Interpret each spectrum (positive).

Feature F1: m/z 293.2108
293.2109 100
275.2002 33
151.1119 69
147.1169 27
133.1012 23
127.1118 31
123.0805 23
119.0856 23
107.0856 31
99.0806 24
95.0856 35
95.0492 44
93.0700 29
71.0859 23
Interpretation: Ion formula C18H29O3+; adduct and structure open. Retention time: 4.1 min.
Annotated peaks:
  293.2109 precursor
  275.2002 C18H27O2+ loss of H2O
  151.1119 C10H15O+
  147.1169 C11H15+
  127.1118 C8H15O+
  119.0856 C9H11+
  107.0856 C8H11+
  99.0806 C6H11O+
  95.0856 C7H11+
  95.0492 C6H7O+
  93.0700 C7H9+
  71.0859 C5H11+

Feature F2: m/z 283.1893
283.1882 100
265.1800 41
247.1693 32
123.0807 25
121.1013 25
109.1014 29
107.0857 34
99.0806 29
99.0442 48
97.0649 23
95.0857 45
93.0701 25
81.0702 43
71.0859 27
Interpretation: Unassigned. Retention time: 4.1 min.

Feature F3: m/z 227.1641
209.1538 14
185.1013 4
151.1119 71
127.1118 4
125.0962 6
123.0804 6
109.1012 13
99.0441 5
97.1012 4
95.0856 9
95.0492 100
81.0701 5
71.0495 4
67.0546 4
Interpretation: Likely formula C13H22O3 ([M+H]+, ion C13H23O3+). Retention time: 4.1 min.
Annotated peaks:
  209.1538 C13H21O2+ loss of H2O
  151.1119 C10H15O+ loss of C3H8O2
  109.1012 C8H13+
  99.0441 C5H7O2+
  97.1012 C7H13+
  95.0856 C7H11+
  95.0492 C6H7O+
  81.0701 C6H9+
  71.0495 C4H7O+
  67.0546 C5H7+
Candidates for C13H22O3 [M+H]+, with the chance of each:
  0.10 tridecane-2,5,8-trione, CCCCCC(=O)CCC(=O)CCC(C)=O
  0.90 other

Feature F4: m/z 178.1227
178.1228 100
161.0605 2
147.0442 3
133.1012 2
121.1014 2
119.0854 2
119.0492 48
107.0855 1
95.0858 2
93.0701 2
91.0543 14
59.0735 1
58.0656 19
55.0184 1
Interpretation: Ion formula C11H16NO+; adduct and structure open. Retention time: 4.2 min.
Annotated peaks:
  178.1228 precursor
  119.0492 C8H7O+ loss of C3H9N
  91.0543 C7H7+ loss of C4H9NO
  58.0656 C3H8N+
Candidates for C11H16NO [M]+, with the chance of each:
  0.16 (2-formylphenyl)methyl-trimethylazanium, C[N+](C)(C)Cc1ccccc1C=O
  0.09 trimethyl(phenacyl)azanium, C[N+](C)(C)CC(=O)c1ccccc1
  0.06 (3-formylphenyl)methyl-trimethylazanium, C[N+](C)(C)Cc1cccc(C=O)c1
  0.69 other

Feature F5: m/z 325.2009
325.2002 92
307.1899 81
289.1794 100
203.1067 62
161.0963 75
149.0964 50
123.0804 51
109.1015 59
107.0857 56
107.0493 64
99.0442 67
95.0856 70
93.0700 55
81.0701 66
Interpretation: Ion formula C18H29O5+; adduct and structure open. Retention time: 4.2 min.
Annotated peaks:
  325.2002 precursor
  307.1899 C18H27O4+ loss of H2O
  289.1794 C18H25O3+ loss of 2 H2O
  161.0963 C11H13O+
  109.1015 C8H13+
  107.0857 C8H11+
  107.0493 C7H7O+
  99.0442 C5H7O2+
  95.0856 C7H11+
  93.0700 C7H9+
  81.0701 C6H9+

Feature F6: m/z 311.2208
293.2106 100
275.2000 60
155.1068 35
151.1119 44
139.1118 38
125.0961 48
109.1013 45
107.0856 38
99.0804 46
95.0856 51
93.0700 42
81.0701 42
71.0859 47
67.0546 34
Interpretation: Ion formula C18H31O4+; adduct and structure open. Retention time: 4.1 min.
Annotated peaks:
  293.2106 C18H29O3+ loss of H2O
  275.2000 C18H27O2+ loss of 2 H2O
  155.1068 C9H15O2+
  151.1119 C10H15O+
  139.1118 C9H15O+
  109.1013 C8H13+
  107.0856 C8H11+
  99.0804 C6H11O+
  95.0856 C7H11+
  93.0700 C7H9+
  81.0701 C6H9+
  71.0859 C5H11+
  67.0546 C5H7+

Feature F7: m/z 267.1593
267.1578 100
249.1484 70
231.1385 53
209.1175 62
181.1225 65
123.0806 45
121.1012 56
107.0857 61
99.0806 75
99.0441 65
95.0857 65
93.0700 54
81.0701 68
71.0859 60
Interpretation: Ion formula C15H23O4+; adduct and structure open. Retention time: 4.1 min.
Annotated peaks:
  267.1578 precursor
  249.1484 C15H21O3+ loss of H2O
  231.1385 C15H19O2+ loss of 2 H2O
  209.1175 C12H17O3+ loss of C3H6O
  181.1225 C11H17O2+ loss of C4H6O2
  107.0857 C8H11+
  99.0806 C6H11O+
  99.0441 C5H7O2+
  95.0857 C7H11+
  93.0700 C7H9+
  81.0701 C6H9+
  71.0859 C5H11+

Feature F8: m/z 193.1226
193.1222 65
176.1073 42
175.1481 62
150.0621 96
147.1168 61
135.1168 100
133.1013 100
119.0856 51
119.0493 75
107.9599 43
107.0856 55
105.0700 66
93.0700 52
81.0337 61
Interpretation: Ion formula C12H17O2+; adduct and structure open. Retention time: 4.1 min.
Annotated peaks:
  193.1222 precursor
  147.1168 C11H15+ loss of CH2O2
  119.0856 C9H11+ loss of C3H6O2
  119.0493 C8H7O+ loss of C4H10O
  107.0856 C8H11+ loss of C4H6O2
  105.0700 C8H9+ loss of C4H8O2
  93.0700 C7H9+
  81.0337 C5H5O+
Candidates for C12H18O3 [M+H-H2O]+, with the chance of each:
  0.10 Jasmonic acid, CCC=CCC1C(=O)CCC1CC(=O)O
  0.90 other

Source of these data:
Organism: Homo sapiens
Acquired on: Q Exactive
Sample: extract: ethanol-water (9:1); material: oral cavity; method: C18 positive ESI, Q Exactive; clinical group: healthy
Study: Amerindians UrbanizationGradient
Accession: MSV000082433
